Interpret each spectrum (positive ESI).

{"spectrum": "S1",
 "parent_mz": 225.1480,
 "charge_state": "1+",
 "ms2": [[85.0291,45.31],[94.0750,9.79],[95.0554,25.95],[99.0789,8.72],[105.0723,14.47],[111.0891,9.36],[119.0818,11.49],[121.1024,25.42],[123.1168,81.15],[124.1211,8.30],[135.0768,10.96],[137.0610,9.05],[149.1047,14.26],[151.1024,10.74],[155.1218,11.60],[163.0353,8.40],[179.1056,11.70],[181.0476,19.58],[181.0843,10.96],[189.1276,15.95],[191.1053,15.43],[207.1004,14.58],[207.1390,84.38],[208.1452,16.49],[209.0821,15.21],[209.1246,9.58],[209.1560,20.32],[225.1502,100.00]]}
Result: Composition C13H21O3+; not identified further. (p = 0.98). tR 146 s.
Peak assignments: 225.1502 precursor | 207.1390 C13H19O2+ (H2O lost) | 191.1053 C12H15O2+ (CH6O lost) | 189.1276 C13H17O+ (2 H2O lost) | 181.0843 C10H13O3+ (C3H8 lost) | 179.1056 C11H15O2+ (C2H6O lost) | 123.1168 C9H15+ | 85.0291 C4H5O2+

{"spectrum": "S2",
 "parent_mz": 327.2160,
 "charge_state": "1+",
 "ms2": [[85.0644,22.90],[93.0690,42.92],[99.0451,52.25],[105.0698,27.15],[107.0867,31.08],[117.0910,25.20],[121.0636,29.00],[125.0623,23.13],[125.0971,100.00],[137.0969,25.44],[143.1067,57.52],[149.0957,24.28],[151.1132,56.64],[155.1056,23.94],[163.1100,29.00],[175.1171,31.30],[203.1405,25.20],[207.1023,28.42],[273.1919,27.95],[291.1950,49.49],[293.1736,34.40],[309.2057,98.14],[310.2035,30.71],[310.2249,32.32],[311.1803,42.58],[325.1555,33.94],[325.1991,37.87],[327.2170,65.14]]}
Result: Composition C18H31O5+; not identified further. (p = 0.95). tR 210 s.
Peak assignments: 327.2170 precursor | 309.2057 C18H29O4+ (H2O lost) | 293.1736 C17H25O4+ (CH6O lost) | 291.1950 C18H27O3+ (2 H2O lost) | 155.1056 C9H15O2+ | 149.0957 C10H13O+ | 143.1067 C8H15O2+ | 137.0969 C9H13O+ | 125.0971 C8H13O+ | 121.0636 C8H9O+ | 117.0910 C6H13O2+ | 105.0698 C8H9+ | 99.0451 C5H7O2+ | 93.0690 C7H9+ | 85.0644 C5H9O+

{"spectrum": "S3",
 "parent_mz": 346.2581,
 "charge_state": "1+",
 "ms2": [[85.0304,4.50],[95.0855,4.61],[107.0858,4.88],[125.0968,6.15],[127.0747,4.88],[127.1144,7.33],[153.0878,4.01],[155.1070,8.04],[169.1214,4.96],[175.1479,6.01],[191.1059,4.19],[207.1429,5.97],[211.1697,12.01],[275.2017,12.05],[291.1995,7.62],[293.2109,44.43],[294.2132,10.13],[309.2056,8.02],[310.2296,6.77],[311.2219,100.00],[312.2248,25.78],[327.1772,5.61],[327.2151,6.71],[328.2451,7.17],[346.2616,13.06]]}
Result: C18H36NO5+; most likely C18H32O5 as [M+NH4]+. No structure assigned. (p = 0.96). tR 238 s.
Peak assignments: 346.2616 precursor | 311.2219 C18H31O4+ (H2O + NH3 lost) | 293.2109 C18H29O3+ (2 H2O + NH3 lost) | 275.2017 C18H27O2+ (H9NO3 lost) | 211.1697 C13H23O2+ | 175.1479 C13H19+ | 169.1214 C10H17O2+ | 155.1070 C9H15O2+ | 127.0747 C7H11O2+ | 125.0968 C8H13O+ | 107.0858 C8H11+ | 95.0855 C7H11+

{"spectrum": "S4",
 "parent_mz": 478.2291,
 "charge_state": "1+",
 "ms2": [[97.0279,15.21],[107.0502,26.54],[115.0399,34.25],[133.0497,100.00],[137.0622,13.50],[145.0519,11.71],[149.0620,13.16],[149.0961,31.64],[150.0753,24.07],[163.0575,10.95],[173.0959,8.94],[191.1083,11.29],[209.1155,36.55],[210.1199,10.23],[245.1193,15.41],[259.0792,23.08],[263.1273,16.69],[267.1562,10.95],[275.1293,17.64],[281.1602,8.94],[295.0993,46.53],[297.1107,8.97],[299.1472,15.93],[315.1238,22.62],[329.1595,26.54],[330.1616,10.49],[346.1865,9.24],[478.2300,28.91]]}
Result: Composition C21H36NO11+; not identified further. Class: Fatty Acyls. (p = 1.00). tR 160 s.
Peak assignments: 478.2300 precursor | 346.1865 C16H28NO7+ | 329.1595 C16H25O7+ | 315.1238 C18H19O5+ | 299.1472 C15H23O6+ | 281.1602 C12H25O7+ | 259.0792 C11H15O7+ | 245.1193 C18H15N+• | 209.1155 C12H17O3+ | 173.0959 C12H13O+ | 150.0753 C5H12NO4+ | 149.0961 C10H13O+ | 133.0497 C5H9O4+ | 115.0399 C5H7O3+ | 107.0502 C7H7O+ | 97.0279 C5H5O2+

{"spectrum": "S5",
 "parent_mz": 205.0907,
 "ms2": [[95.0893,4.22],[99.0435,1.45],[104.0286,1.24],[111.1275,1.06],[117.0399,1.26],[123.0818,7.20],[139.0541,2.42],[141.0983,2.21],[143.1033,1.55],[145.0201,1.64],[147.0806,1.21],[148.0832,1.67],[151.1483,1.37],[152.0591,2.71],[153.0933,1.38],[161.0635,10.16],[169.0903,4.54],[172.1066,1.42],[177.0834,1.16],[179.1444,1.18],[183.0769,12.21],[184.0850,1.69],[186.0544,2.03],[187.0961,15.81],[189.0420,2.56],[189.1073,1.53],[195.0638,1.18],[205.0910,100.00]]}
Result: No annotation. tR 150 s.

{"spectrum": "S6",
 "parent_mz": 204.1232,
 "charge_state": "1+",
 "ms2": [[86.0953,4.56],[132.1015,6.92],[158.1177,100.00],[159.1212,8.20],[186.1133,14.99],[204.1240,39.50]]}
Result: Composition C9H18NO4+; not identified further. Class: Carboxylic acids and derivatives. (p = 0.92). tR 158 s.
Peak assignments: 204.1240 precursor | 186.1133 C9H16NO3+ (H2O lost) | 158.1177 C8H16NO2+ (CH2O2 lost) | 132.1015 C6H14NO2+ (C3H4O2 lost) | 86.0953 C5H12N+

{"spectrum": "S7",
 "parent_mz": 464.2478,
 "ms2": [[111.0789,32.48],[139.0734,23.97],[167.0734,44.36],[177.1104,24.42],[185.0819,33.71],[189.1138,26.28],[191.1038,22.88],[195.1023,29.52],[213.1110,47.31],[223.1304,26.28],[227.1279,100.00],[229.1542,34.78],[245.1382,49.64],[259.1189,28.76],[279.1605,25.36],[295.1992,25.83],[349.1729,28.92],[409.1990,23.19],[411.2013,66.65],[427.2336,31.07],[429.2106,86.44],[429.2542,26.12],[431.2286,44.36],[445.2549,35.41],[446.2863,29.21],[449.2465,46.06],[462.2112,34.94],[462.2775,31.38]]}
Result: Not annotated. tR 237 s.

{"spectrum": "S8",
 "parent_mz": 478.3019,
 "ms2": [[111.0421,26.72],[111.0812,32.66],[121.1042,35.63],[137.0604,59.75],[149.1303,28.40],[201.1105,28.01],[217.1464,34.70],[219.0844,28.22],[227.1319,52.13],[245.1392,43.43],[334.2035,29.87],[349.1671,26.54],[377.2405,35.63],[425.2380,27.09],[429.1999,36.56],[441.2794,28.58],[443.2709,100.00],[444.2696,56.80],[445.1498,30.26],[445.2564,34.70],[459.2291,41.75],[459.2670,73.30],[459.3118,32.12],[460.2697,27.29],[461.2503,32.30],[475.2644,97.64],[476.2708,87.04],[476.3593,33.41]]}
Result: No confident match or formula. tR 269 s.

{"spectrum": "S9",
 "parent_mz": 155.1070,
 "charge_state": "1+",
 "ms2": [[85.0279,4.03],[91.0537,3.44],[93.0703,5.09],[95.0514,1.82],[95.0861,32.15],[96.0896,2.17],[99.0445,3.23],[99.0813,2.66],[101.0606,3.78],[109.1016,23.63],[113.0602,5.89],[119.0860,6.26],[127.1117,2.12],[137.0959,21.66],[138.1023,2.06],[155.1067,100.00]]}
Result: C9H15O2+; most likely C9H14O2 as [M+H]+. No structure assigned. (p = 0.91). tR 219 s.
Peak assignments: 155.1067 precursor | 137.0959 C9H13O+ (H2O lost) | 127.1117 C8H15O+ (CO lost) | 119.0860 C9H11+ (2 H2O lost) | 113.0602 C6H9O2+ (C3H6 lost) | 109.1016 C8H13+ (CH2O2 lost) | 101.0606 C5H9O2+ (C4H6 lost) | 99.0813 C6H11O+ (C3H4O lost) | 99.0445 C5H7O2+ (C4H8 lost) | 95.0861 C7H11+ (C2H4O2 lost) | 93.0703 C7H9+ (C2H6O2 lost) | 91.0537 C7H7+ (C2H8O2 lost) | 85.0279 C4H5O2+ (C5H10 lost)
Candidates for C9H14O2 [M+H]+, with the chance of each: 0.14 5-pent-1-enyloxolan-2-one, CCCC=CC1CCC(=O)O1 | 0.04 5-(3-methylbut-1-enyl)oxolan-2-one, CC(C)C=CC1CCC(=O)O1 | 0.82 none of these

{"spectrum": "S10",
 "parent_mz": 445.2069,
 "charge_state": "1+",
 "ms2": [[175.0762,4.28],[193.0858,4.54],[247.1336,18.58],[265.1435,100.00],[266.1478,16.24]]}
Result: Level 2: C21H32O10 | [M+H]+ | CC(C=CC1(O)C2(C)COC1(C)CC(OC1OC(CO)C(O)C(O)C1O)C2)=CC(=O)O No standard was run, so an isomer is possible. Class: Lipids and lipid-like molecules > Prenol lipids. tR 154 s.
Peak assignments: 265.1435 C15H21O4+ | 247.1336 C15H19O3+ | 193.0858 C11H13O3+

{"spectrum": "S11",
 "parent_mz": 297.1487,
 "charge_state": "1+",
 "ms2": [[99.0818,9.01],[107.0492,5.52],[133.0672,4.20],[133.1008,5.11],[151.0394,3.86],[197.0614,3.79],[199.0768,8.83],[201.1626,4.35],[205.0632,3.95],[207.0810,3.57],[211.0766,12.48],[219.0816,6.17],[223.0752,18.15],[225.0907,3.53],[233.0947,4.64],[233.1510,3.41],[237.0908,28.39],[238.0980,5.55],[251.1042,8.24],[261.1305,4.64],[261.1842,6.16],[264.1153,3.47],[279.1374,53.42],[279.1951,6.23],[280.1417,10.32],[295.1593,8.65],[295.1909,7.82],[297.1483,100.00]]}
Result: Composition C19H21O3+; not identified further. Possibly formed in the source. (p = 1.00). tR 207 s.
Peak assignments: 297.1483 precursor | 279.1374 C19H19O2+ (H2O lost) | 238.0980 C16H14O2+• | 237.0908 C16H13O2+ (C3H8O lost) | 233.0947 C17H13O+ (C2H8O2 lost) | 225.0907 C15H13O2+ (C4H8O lost) | 223.0752 C15H11O2+ (C4H10O lost) | 219.0816 C16H11O+ (C3H10O2 lost) | 211.0766 C14H11O2+ (C5H10O lost) | 207.0810 C15H11O+ (C4H10O2 lost) | 151.0394 C8H7O3+ | 133.1008 C10H13+ | 107.0492 C7H7O+

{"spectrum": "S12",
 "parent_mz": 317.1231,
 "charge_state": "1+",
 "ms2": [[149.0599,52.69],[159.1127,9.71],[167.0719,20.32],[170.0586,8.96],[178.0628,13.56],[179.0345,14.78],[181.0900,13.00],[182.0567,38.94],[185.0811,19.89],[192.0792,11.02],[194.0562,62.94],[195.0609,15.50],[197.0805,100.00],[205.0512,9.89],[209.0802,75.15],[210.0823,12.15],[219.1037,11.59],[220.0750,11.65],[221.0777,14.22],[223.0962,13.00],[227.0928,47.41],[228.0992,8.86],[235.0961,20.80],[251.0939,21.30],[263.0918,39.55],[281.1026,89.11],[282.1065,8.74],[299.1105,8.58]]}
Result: C14H21O8+; most likely C14H20O8 as [M+H]+. No structure assigned. (p = 0.98). tR 134 s.
Peak assignments: 299.1105 C14H19O7+ (H2O lost) | 281.1026 C14H17O6+ (2 H2O lost) | 263.0918 C14H15O5+ (3 H2O lost) | 235.0961 C13H15O4+ (CH6O4 lost) | 227.0928 C11H15O5+ (C3H6O3 lost) | 223.0962 C12H15O4+ (C2H6O4 lost) | 209.0802 C11H13O4+ | 197.0805 C10H13O4+ | 194.0562 C10H10O4+• | 192.0792 C11H12O3+• | 185.0811 C9H13O4+ | 182.0567 C9H10O4+• | 178.0628 C10H10O3+• | 149.0599 C9H9O2+

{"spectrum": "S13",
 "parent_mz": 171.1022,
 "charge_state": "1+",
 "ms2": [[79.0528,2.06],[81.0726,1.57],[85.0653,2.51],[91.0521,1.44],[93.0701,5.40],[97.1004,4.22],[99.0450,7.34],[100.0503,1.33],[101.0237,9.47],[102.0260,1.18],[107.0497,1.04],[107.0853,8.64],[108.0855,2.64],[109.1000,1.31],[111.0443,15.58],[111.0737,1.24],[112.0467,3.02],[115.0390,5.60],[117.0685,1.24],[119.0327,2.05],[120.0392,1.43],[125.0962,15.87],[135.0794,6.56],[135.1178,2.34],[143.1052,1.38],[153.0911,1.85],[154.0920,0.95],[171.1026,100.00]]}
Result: Composition C9H15O3+; not identified further. (p = 1.00). tR 251 s.
Peak assignments: 171.1026 precursor | 153.0911 C9H13O2+ (H2O lost) | 135.0794 C9H11O+ (2 H2O lost) | 125.0962 C8H13O+ (CH2O2 lost) | 117.0685 C9H9+ (3 H2O lost) | 115.0390 C5H7O3+ (C4H8 lost) | 111.0443 C6H7O2+ (C3H8O lost) | 109.1000 C8H13+ (CH2O3 lost) | 107.0853 C8H11+ (CH2O2 + H2O lost) | 107.0497 C7H7O+ (C2H8O2 lost) | 101.0237 C4H5O3+ (C5H10 lost) | 99.0450 C5H7O2+ (C4H8O lost) | 97.1004 C7H13+ (C2H2O3 lost) | 93.0701 C7H9+ (C2H6O3 lost) | 85.0653 C5H9O+ (C4H6O2 lost)

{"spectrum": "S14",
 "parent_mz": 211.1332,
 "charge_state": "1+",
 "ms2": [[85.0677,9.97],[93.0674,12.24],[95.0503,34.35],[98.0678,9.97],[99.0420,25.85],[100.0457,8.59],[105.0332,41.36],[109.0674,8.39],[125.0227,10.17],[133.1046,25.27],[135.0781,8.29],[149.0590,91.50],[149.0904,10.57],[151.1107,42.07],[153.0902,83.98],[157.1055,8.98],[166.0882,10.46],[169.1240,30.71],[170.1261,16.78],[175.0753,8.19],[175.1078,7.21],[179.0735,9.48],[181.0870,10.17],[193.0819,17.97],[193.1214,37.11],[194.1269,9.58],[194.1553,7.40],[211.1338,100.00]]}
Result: Composition C12H19O3+; not identified further. (p = 0.98). tR 143 s.
Peak assignments: 211.1338 precursor | 193.1214 C12H17O2+ (H2O lost) | 181.0870 C10H13O3+ (C2H6 lost) | 153.0902 C9H13O2+ (C3H6O lost) | 151.1107 C10H15O+ (C2H4O2 lost) | 149.0590 C9H9O2+ (C3H10O lost) | 125.0227 C6H5O3+ (C6H14 lost) | 105.0332 C7H5O+ | 95.0503 C6H7O+

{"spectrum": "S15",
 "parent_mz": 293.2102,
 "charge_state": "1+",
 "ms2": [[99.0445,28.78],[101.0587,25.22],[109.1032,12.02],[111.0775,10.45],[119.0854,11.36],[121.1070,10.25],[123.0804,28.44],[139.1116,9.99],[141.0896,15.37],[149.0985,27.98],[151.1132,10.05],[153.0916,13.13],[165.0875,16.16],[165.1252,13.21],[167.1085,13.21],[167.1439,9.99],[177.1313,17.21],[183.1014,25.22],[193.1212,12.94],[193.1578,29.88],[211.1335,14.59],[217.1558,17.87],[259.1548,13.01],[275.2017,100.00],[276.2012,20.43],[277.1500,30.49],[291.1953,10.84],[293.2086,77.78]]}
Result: Composition C18H29O3+; not identified further. (p = 0.91). tR 212 s.
Peak assignments: 293.2086 precursor | 275.2017 C18H27O2+ (H2O lost) | 211.1335 C12H19O3+ (C6H10 lost) | 193.1578 C13H21O+ | 193.1212 C12H17O2+ | 183.1014 C10H15O3+ | 167.1439 C11H19O+ | 153.0916 C9H13O2+ | 141.0896 C8H13O2+ | 139.1116 C9H15O+ | 123.0804 C8H11O+ | 119.0854 C9H11+ | 101.0587 C5H9O2+ | 99.0445 C5H7O2+

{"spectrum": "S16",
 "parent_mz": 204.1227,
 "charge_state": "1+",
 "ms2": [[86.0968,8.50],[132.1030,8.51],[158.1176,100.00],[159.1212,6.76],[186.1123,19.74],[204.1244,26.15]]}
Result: Composition C9H18NO4+; not identified further. (p = 0.92). tR 158 s.
Peak assignments: 204.1244 precursor | 186.1123 C9H16NO3+ (H2O lost) | 158.1176 C8H16NO2+ (CH2O2 lost) | 132.1030 C6H14NO2+ (C3H4O2 lost) | 86.0968 C5H12N+

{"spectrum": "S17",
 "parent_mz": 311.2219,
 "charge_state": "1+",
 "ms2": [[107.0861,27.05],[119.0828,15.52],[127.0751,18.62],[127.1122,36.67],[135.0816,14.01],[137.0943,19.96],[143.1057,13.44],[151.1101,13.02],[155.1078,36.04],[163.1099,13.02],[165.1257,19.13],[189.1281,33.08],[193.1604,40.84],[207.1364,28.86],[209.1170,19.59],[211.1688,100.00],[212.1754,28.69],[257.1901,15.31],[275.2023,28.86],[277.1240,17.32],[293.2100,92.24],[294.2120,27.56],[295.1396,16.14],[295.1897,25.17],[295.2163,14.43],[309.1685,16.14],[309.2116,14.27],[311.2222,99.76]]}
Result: Composition C18H31O4+; not identified further. (p = 0.99). tR 231 s.
Peak assignments: 311.2222 precursor | 295.1897 C17H27O4+ (CH4 lost) | 293.2100 C18H29O3+ (H2O lost) | 275.2023 C18H27O2+ (2 H2O lost) | 257.1901 C18H25O+ (3 H2O lost) | 211.1688 C13H23O2+ | 209.1170 C12H17O3+ | 207.1364 C13H19O2+ | 143.1057 C8H15O2+ | 127.1122 C8H15O+ | 127.0751 C7H11O2+ | 107.0861 C8H11+

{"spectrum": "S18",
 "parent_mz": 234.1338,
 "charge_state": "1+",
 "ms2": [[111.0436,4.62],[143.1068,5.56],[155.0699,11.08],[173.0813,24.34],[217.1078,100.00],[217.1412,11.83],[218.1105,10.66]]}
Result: Composition C10H20NO5+; not identified further. (p = 1.00). tR 166 s.
Peak assignments: 217.1078 C10H17O5+ (NH3 lost) | 173.0813 C8H13O4+ (C2H7NO lost) | 155.0699 C8H11O3+ (C2H9NO2 lost) | 143.1068 C8H15O2+ (C2H5NO3 lost) | 111.0436 C6H7O2+

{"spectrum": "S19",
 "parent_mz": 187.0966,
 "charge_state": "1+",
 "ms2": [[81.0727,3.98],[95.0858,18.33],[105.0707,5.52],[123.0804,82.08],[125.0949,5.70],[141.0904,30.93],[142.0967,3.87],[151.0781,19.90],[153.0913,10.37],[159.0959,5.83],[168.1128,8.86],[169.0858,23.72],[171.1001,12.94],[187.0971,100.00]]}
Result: Composition C9H15O4+; not identified further. (p = 1.00). tR 147 s.
Peak assignments: 187.0971 precursor | 169.0858 C9H13O3+ (H2O lost) | 141.0904 C8H13O2+ (CH2O2 lost) | 125.0949 C8H13O+ (CH2O3 lost) | 123.0804 C8H11O+ (CH2O2 + H2O lost) | 105.0707 C8H9+ (CH6O4 lost) | 95.0858 C7H11+ (C2H4O4 lost)

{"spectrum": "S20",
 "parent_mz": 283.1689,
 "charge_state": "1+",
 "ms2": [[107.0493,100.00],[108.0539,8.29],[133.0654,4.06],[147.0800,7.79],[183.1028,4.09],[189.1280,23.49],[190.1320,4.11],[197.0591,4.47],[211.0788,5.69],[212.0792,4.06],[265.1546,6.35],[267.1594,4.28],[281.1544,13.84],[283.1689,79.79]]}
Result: Composition C19H23O2+; not identified further. Possibly formed in the source. (p = 1.00). tR 227 s.
Peak assignments: 283.1689 precursor | 197.0591 C13H9O2+ (C6H14 lost) | 189.1280 C13H17O+ (C6H6O lost) | 147.0800 C10H11O+ | 133.0654 C9H9O+ | 107.0493 C7H7O+

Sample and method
Species named by the depositors: Homo sapiens
Acquired on: maXis
Study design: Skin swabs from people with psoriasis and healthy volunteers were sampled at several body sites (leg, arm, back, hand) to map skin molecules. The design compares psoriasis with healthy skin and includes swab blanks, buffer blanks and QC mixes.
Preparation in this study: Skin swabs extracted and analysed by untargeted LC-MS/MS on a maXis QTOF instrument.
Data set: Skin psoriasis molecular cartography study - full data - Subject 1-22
Keywords: Skin, Psoriasis
Accession: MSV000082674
